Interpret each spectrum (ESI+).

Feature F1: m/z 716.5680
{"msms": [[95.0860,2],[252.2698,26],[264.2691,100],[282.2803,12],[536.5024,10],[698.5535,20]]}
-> C40H77NO9, [M+H]+: HexCer 34:1;O3 or an isomer (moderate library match). Belongs to hexosylceramide. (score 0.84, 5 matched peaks). RT = 1131 s.
Peak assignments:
- 252.2698: C17H34N+
- 264.2691: C18H34N+
- 282.2803: C18H36NO+
- 536.5024: C34H66NO3+ (loss of C6H12O6)

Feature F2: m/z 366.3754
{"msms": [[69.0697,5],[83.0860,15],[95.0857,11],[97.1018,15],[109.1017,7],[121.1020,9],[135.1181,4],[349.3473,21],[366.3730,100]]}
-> Ion formula C24H48NO+; adduct and structure open. RT = 1149 s.
Peak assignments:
- 69.0697: C5H9+
- 83.0860: C6H11+
- 95.0857: C7H11+
- 97.1018: C7H13+
- 109.1017: C8H13+
- 121.1020: C9H13+
- 135.1181: C10H15+
- 349.3473: C24H45O+ (loss of NH3)
- 366.3730: C24H48NO+ precursor

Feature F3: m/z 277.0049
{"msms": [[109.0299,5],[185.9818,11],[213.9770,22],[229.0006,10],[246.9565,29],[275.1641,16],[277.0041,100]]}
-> Ion C10H13O3S3+, likely [M+H]+ of C10H12O3S3; structure open. RT = 588 s.
Possible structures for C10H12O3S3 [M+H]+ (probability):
- COC1=C(SC)C(=O)C(SC)=C(SC)C1=O (in silico) 0.22
- not listed 0.78
Peak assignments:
- 246.9565: C8H7O3S3+ (loss of C2H6)
- 277.0041: C10H13O3S3+ precursor

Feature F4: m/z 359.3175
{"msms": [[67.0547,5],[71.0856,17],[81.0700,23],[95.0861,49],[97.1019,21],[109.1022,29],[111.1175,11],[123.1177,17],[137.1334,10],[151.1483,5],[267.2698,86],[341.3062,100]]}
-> Level 3: C21H42O4 | [M+H]+ | MG 18:0 or isomer. Belongs to monoacylglycerol. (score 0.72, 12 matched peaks). RT = 977 s.
Peak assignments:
- 67.0547: C5H7+
- 71.0856: C5H11+
- 81.0700: C6H9+
- 95.0861: C7H11+
- 97.1019: C7H13+
- 109.1022: C8H13+
- 111.1175: C8H15+
- 123.1177: C9H15+
- 137.1334: C10H17+
- 151.1483: C11H19+
- 267.2698: C18H35O+ (loss of C3H8O3)
- 341.3062: C21H41O3+ (loss of H2O)

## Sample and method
Sample origin: Burkholderia cenocepacia
Acquired on: impact II
Medium: SCFM2
Treatment: vehicle (DMSO)
Time: 48 h
Extract: C18 solid-phase extraction
Strain: C5424
Study: Burkholderia trimethoprim SCFM2vsLB
